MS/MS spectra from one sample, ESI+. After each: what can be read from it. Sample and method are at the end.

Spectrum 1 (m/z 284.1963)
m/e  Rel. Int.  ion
81.0448  47  C4H5N2+
95.0605  12  C5H7N2+
99.0552  3
107.0604  35  C6H7N2+
124.0869  47  C6H10N3+
125.0708  38  C6H9N2O+
142.0974  29  C6H12N3O+
211.9347  9
237.9135  3
248.1752  33  C14H22N3O+ loss of 2 H2O
266.1860  100  C14H24N3O2+ loss of H2O
284.1963  74  C14H26N3O3+ precursor
Likely formula C14H25N3O3 ([M+H]+, ion C14H26N3O3+). Confidence 1.00. Retention time: 375 s.
Candidates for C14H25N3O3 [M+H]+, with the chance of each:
  CCCCCC(O)CC(=O)NC(CO)Cc1cnc[nH]1 (in silico) (0.07)
  CCC(O)CCCCC(=O)NC(CO)Cc1cnc[nH]1 (in silico) (0.03)
  O=C(CCCCCCCO)NC(CO)Cc1cnc[nH]1 (in silico) (0.03)
  other (0.87)

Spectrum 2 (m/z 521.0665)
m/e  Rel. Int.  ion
81.0336  5  C5H5O+
85.0285  13  C4H5O2+
98.9842  100  H4O4P+
99.0440  4
109.0284  14  C6H5O2+
116.9947  4
127.0389  41  C6H7O3+
207.0052  16  C6H8O6P+
225.0160  10  C6H10O7P+
243.0262  18  C6H12O8P+
261.0368  5  C6H14O9P+
447.3467  4
Ion formula C12H27O18P2+; adduct and structure open. Likely class: Organooxygen compounds. Confidence 0.99. Retention time: 262 s.
Candidates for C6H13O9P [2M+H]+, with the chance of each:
  Glucose 6-phosphate, O=P(O)(O)OCC1OC(O)C(O)C(O)C1O (0.38)
  other (0.62)

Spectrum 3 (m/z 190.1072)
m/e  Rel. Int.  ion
84.0809  56  C5H10N+
85.0649  95  C5H9O+
98.0125  4
102.0914  90  C5H12NO+ loss of C3H4O3
111.0019  7
112.0758  4
120.0071  5
144.1019  100  C7H14NO2+ loss of CH2O2
148.0968  30  C6H14NO3+ loss of C2H2O
166.9460  5
172.0972  6  C8H14NO3+ loss of H2O
184.9563  17
186.9350  4
190.1070  19  C8H16NO4+ precursor
Ion formula C8H16NO4+; adduct and structure open. Confidence 1.00. Retention time: 358 s.

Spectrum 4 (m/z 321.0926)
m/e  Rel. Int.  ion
84.0445  76  C4H6NO+
114.0549  26  C5H8NO2+
126.0550  45  C6H8NO2+
130.0499  90  C5H8NO3+
140.0705  31  C7H10NO2+
142.0502  19  C6H8NO3+
150.0550  63  C8H8NO2+
152.0706  26  C8H10NO2+
168.0656  71  C8H10NO3+
172.0603  26  C7H10NO4+
196.0605  100  C9H10NO4+
214.0710  55  C9H12NO5+
242.0661  20  C10H12NO6+ loss of CH5NO3
286.0555  33  C11H12NO8+ loss of H2O + NH3
Ion formula C11H17N2O9+; adduct and structure open. Likely class: Carboxylic acids and derivatives. Confidence 0.96. Retention time: 292 s.

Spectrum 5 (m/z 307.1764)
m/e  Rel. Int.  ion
72.0811  6  C4H10N+
81.0699  4
84.0444  7
84.0809  14
95.0856  5
114.1026  17  C5H12N3+
117.0332  5
131.1294  7  C5H15N4+
145.0285  37  C9H5O2+
177.0546  100  C10H9O3+
215.1385  4
243.1700  8
290.1496  9
307.1758  65  C15H23N4O3+ precursor
C15H22N4O3, [M+H]+: Feruloyl agmatine or an isomer (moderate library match). C(CCCNC(=O)C=Cc1ccc(O)c(OC)c1)N=C(N)N. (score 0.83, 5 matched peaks). Retention time: 372 s.

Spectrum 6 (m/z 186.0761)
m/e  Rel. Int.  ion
83.0493  11  C5H7O+
84.0444  22  C4H6NO+
85.0285  11  C4H5O2+
96.0444  32  C5H6NO+ loss of C3H6O3
97.0285  13  C5H5O2+ loss of C3H7NO2
98.0601  37  C5H8NO+ loss of C3H4O3
114.0550  19  C5H8NO2+ loss of C3H4O2
126.0550  71  C6H8NO2+ loss of C2H4O2
127.0754  70  C7H11O2+ loss of CHNO2
138.0550  100  C7H8NO2+ loss of CH4O2
140.0707  11  C7H10NO2+ loss of CH2O2
144.0656  81  C6H10NO3+ loss of C2H2O
168.0656  13  C8H10NO3+ loss of H2O
186.0763  31  C8H12NO4+ precursor
Ion formula C8H12NO4+; adduct and structure open. Confidence 1.00. Retention time: 293 s.

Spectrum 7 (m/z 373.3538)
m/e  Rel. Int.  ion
72.0810  4  C4H10N+
84.0809  15  C5H10N+
112.1120  79  C7H14N+
129.1386  32  C7H17N2+
130.1223  2
166.0836  14
203.2243  2
210.1855  4
212.0894  30
227.2102  2
228.1958  22  C13H26NO2+
299.2691  11  C17H35N2O2+ loss of C3H10N2
356.3276  3
373.3539  100  C20H45N4O2+ precursor
Likely formula C20H44N4O2 ([M+H]+, ion C20H45N4O2+). Confidence 0.98. Retention time: 387 s.
Candidates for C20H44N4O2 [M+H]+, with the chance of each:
  CCCCCC(O)CCCC(=O)NCCCNCCCCNCCCN (in silico) (0.09)
  CCCCCCC(O)CCC(=O)NCCCNCCCCNCCCN (in silico) (0.06)
  other (0.85)

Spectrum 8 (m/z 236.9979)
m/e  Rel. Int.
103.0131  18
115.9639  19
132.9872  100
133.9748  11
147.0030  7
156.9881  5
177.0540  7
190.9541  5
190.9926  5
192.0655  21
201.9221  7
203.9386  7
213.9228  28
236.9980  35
Not annotated. Retention time: 404 s.

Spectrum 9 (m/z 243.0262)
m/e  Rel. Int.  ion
71.0494  3  C4H7O+
81.0336  25  C5H5O+
85.0285  9  C4H5O2+
98.9841  100  H4O4P+
99.0440  15  C5H7O2+
109.0284  20  C6H5O2+
116.9946  3
127.0389  16
179.0339  5
196.9325  3
225.0162  4
243.0264  10  C6H12O8P+ precursor
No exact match. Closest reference: 6-phosphogluconic acid, O=C(O)C(O)C(O)C(O)C(O)COP(=O)(O)O ([M+H-H2O]+ 259.0213), shifted by -15.9949 (-O). Ion formula C6H12O8P+. The link is tentative. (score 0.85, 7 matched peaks). Retention time: 262 s.

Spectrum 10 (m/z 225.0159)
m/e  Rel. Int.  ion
71.0494  2  C4H7O+
81.0337  13  C5H5O+
83.0128  3
84.0809  2
85.0285  2  C4H5O2+
93.0698  3
98.9841  11
99.0441  11  C5H7O2+
109.0284  30  C6H5O2+
127.0389  100  C6H7O3+ loss of H3PO4
165.0549  2
179.0339  6
196.9321  2
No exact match. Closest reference: Glucosamine 6-phosphate, NC1C(O)OC(COP(=O)(O)O)C(O)C1O ([M+H-2H2O]+ 224.0319), shifted by +0.9840 (+O -HN). That gives C6H10O7P+. Treat the relationship as a lead only. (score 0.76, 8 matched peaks). Retention time: 261 s.

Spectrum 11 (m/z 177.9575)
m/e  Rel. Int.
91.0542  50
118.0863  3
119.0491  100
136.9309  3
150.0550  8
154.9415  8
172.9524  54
No annotation. Retention time: 275 s.

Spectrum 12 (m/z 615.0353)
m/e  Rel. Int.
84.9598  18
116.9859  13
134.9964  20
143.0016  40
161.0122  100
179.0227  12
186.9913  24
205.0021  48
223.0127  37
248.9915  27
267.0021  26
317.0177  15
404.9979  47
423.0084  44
Unknown. Retention time: 347 s.

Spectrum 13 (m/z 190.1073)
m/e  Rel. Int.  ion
84.0809  48  C5H10N+
85.0649  87  C5H9O+
102.0913  83  C5H12NO+ loss of C3H4O3
107.9057  26
113.9637  16
125.9167  16
143.9271  52
144.1020  100  C7H14NO2+ loss of CH2O2
148.0968  31  C6H14NO3+ loss of C2H2O
148.9329  11
166.9435  73
172.0974  12  C8H14NO3+ loss of H2O
184.9564  29
190.1073  49  C8H16NO4+ precursor
Ion formula C8H16NO4+; adduct and structure open. Confidence 1.00. Retention time: 387 s.

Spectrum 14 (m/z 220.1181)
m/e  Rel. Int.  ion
72.0447  7  C3H6NO+
85.0649  9  C5H9O+
90.0550  100  C3H8NO2+
95.0491  6  C6H7O+
98.0237  7  C4H4NO2+
103.0754  7  C5H11O2+ (*C(O)C(C)(C)CO)
116.0342  18  C4H6NO3+ (*C(=O)NCCC(=O)O)
124.0757  18  C7H10NO+ loss of C2H8O4
142.0863  8  C7H12NO2+ loss of C2H6O3
149.9610  3
174.1125  5  C8H16NO3+ loss of CH2O2
184.0969  23  C9H14NO3+ loss of 2 H2O
202.1073  33  C9H16NO4+ loss of H2O
220.1180  34  C9H18NO5+ precursor
Putatively pantothenic acid (C9H17NO5, [M+H]+): CC(C)(CO)C(O)C(=O)NCCC(=O)O. Retention time: 390 s.

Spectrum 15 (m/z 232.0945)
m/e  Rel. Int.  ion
72.0811  18  C4H10N+
97.0648  36  C6H9O+
111.0020  8
112.9998  100
136.0617  44
143.0110  16  C7H4NaO2+ loss of C4H11NO
156.9970  8
161.0125  11
180.0000  7
187.0363  22  C9H8NaO3+ loss of C2H7N
189.0053  20
190.9931  36
214.1432  10
232.0971  10  C11H15NNaO3+ precursor
Ion formula C11H15NNaO3+; adduct and structure open. Another ion of the same compound would help confirm this. Confidence 0.96. Retention time: 365 s.

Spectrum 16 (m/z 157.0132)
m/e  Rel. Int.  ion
111.0078  100  C5H3O3+ loss of CH2O2
125.0027  2
129.0182  36  C5H5O4+ loss of CO
139.0025  83
157.0133  9  C6H5O5+ precursor
Ion formula C6H5O5+; adduct and structure open. Confidence 1.00. Retention time: 349 s.

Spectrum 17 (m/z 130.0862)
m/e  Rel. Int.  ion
71.9295  5
84.0445  100  C4H6NO+ loss of C2H6O
84.0809  3
85.0285  21  C4H5O2+ loss of C2H7N
85.0648  6  C5H9O+ loss of CH3NO
88.9080  3
89.9064  3
97.0076  11
107.9504  5
120.0238  2
125.9610  9
130.0862  8  C6H12NO2+ precursor
Ion formula C6H12NO2+; adduct and structure open. Confidence 1.00. Retention time: 391 s.

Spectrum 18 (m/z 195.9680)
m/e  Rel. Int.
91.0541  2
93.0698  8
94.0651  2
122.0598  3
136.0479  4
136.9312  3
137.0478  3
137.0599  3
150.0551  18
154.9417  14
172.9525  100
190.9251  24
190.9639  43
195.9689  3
No annotation. Retention time: 268 s.

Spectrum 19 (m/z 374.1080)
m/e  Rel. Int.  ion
73.0286  4
85.0284  8  C4H5O2+
95.0128  3
106.0287  19  C6H4NO+
113.0233  3
124.0393  100  C6H6NO2+
141.0182  8  C6H5O4+
166.0838  9
180.0655  26  C9H10NO3+
186.9676  3
198.0761  85  C9H12NO4+
212.0892  15
280.9476  3
374.1064  4  C15H20NO10+ precursor
Ion formula C15H20NO10+; adduct and structure open. Confidence 1.00. Retention time: 338 s.

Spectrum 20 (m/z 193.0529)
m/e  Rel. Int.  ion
72.0811  19
73.0284  5  C3H5O2+
87.0262  8  C4H7S+
89.0234  5  C3H5O3+
93.0006  7  C2H5O2S+
95.0491  5  C6H7O+ loss of CH6O3S
105.0334  100  C7H5O+ loss of H8O3S
120.9955  30  C3H5O3S+ loss of C4H8O
134.0600  6
147.0471  10  C6H11O2S+ loss of CH2O2
176.1070  75
187.9277  19
188.9248  6
193.0529  70  C7H13O4S+ precursor
Ion formula C7H13O4S+; adduct and structure open. Another ion of the same compound would help confirm this. Confidence 0.92. Retention time: 283 s.

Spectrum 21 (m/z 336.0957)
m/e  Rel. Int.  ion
75.0443  43  C3H7O2+
81.0337  9  C5H5O+
85.0286  10  C4H5O2+
93.0547  100  C3H9O3+
97.0285  15  C5H5O2+
99.0442  9  C5H7O2+
109.0285  28  C6H5O2+
110.0363  11  C6H6O2+•
110.0812  5
124.0394  22
127.0391  24  C6H7O3+
191.0010  41  C6H7O5S+
209.0114  16  C6H9O6S+
265.0373  11  C9H13O7S+ loss of H9NO3
Ion formula C9H22NO10S+; adduct and structure open. Confidence 0.95. Retention time: 311 s.

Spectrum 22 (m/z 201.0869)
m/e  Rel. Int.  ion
72.0446  9  C3H6NO+
82.0653  26  C5H8N+
84.0445  100  C4H6NO+
85.0285  5  C4H5O2+
101.0709  4  C4H9N2O+
110.0600  23  C6H8NO+ loss of C2H5NO3
128.0705  19  C6H10NO2+ loss of C2H3NO2
130.0498  31  C5H8NO3+ loss of C3H5NO
138.0549  21  C7H8NO2+ loss of CH5NO2
156.0655  23  C7H10NO3+ loss of CH3NO
157.0609  5  C6H9N2O3+ loss of C2H4O
184.0604  36  C8H10NO4+ loss of NH3
195.9191  5
201.0868  9  C8H13N2O4+ precursor
Ion formula C8H13N2O4+; adduct and structure open. Confidence 0.99. Retention time: 263 s.

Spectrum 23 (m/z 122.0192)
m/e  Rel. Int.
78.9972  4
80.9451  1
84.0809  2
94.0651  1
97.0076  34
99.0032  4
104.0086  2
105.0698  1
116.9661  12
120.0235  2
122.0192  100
Unknown. Retention time: 416 s.

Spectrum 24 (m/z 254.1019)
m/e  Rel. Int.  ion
84.0809  10  C5H10N+
95.0491  9  C6H7O+
121.0282  4  C7H5O2+
124.0757  4  C7H10NO+
129.0182  9  C5H5O4+
149.0596  3  C9H9O2+
152.0707  11  C8H10NO2+
163.0388  6  C9H7O3+ loss of C3H9NO2
177.0546  14  C10H9O3+ loss of C2H7NO2
192.1016  5  C11H14NO2+ loss of CH2O3
194.0812  11  C10H12NO3+ loss of C2H4O2
195.0650  5  C10H11O4+ loss of C2H5NO
223.0603  26  C11H11O5+ loss of CH5N
254.1021  100  C12H16NO5+ precursor
Likely formula C12H15NO5 ([M+H]+, ion C12H16NO5+). Confidence 0.93. Retention time: 337 s.

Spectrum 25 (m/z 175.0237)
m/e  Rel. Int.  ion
87.0077  13  C3H3O3+ loss of C3H4O3
111.0076  52  C5H3O3+ loss of CH2O2 + H2O
115.0026  10  C4H3O4+ loss of C2H4O2
129.0182  100  C5H5O4+ loss of CH2O2
139.0025  81
157.0132  17  C6H5O5+ loss of H2O
Ion formula C6H7O6+; adduct and structure open. Confidence 1.00. Retention time: 344 s.

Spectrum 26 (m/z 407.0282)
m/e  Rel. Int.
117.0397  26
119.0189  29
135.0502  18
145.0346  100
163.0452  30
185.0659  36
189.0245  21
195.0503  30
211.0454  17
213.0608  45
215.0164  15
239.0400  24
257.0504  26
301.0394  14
No confident match or formula. Retention time: 348 s.

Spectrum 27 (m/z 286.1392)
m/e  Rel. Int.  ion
70.0654  66  C4H8N+
112.0757  100  C6H10NO+
140.0706  58  C7H10NO2+
157.0972  5  C7H13N2O2+
181.9190  2
286.1389  4  C12H20N3O5+ precursor
Likely formula C12H19N3O5 ([M+H]+, ion C12H20N3O5+). Confidence 1.00. Retention time: 362 s.
Candidates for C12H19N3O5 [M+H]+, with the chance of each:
  CC(=O)N1CCCC1C(=O)NC(CCC(N)=O)C(=O)O (in silico) (0.15)
  other (0.85)

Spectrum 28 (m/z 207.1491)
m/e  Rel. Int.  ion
72.0811  50  C4H10N+
84.9597  6
91.0542  30  C7H7+
120.0807  18  C8H10N+ loss of C4H9NO
148.0757  3
190.1226  100  C12H16NO+ loss of NH3
207.1500  21  C12H19N2O+ precursor
Likely formula C12H18N2O ([M+H]+, ion C12H19N2O+). Confidence 1.00. Retention time: 392 s.
Candidates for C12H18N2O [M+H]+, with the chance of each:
  N-(4-aminobutyl)-2-phenylacetamide, NCCCCNC(=O)Cc1ccccc1 (in silico) (0.22)
  other (0.78)

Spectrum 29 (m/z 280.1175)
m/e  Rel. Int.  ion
134.0965  6  C9H12N+
162.0913  15  C10H12NO+
188.1064  2
190.0862  18  C11H12NO2+ loss of C3H6O3
206.0812  100  C11H12NO3+ loss of C3H6O2
216.1023  4  C13H14NO2+ loss of CH2O2 + H2O
232.0967  6  C13H14NO3+ loss of CH4O2
234.1124  5  C13H16NO3+ loss of CH2O2
262.1072  7  C14H16NO4+ loss of H2O
280.1177  51  C14H18NO5+ precursor
Ion formula C14H18NO5+; adduct and structure open. Confidence 0.99. Retention time: 264 s.

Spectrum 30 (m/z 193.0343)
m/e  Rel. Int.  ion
87.0077  6  C3H3O3+
105.0335  2
111.0076  18  C5H3O3+ loss of CH6O4
115.0026  5  C4H3O4+ loss of C2H6O3
129.0182  100  C5H5O4+ loss of CH2O2 + H2O
139.0025  44
147.0287  4  C5H7O5+ loss of CH2O2
157.0132  31  C6H5O5+ loss of 2 H2O
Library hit: Citric acid; C6H8O7; [M+H]+; O=C(O)CC(O)(CC(=O)O)C(=O)O. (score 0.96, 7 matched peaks). Retention time: 354 s.

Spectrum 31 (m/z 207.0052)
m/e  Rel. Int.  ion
81.0336  100  C5H5O+
98.9842  23  H4O4P+
99.0440  20  C5H7O2+
109.0284  99  C6H5O2+ loss of H3PO4
127.0390  22  C6H7O3+ loss of HPO3
179.0106  3
207.0052  10  C6H8O6P+ precursor
Ion formula C6H8O6P+; adduct and structure open. Confidence 1.00. Retention time: 258 s.

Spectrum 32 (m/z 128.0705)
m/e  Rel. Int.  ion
80.0495  6  C5H6N+ loss of CH4O2
82.0369  6
82.0653  77  C5H8N+ loss of CH2O2
84.0445  5  C4H6NO+ loss of C2H4O
86.0600  5  C4H8NO+ loss of C2H2O
86.9927  7
100.0243  27
100.0757  18  C5H10NO+ loss of CO
105.0033  38
110.0316  12
110.0601  23  C6H8NO+ loss of H2O
118.0349  12
123.0139  9
128.0706  100  C6H10NO2+ precursor
Ion formula C6H10NO2+; adduct and structure open. Confidence 0.97. Retention time: 384 s.

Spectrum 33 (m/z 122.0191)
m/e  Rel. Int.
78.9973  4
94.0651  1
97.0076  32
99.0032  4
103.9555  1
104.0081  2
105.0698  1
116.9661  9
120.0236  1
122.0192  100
Unknown. Retention time: 321 s.

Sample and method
Organism: Solanum lycopersicum
MS platform: Q Exactive
Method: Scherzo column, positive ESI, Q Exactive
Material: Seedling
Extract: methanol-water (1:1)
Time: 48h
Project: Tomato Endophyte Positive Mode
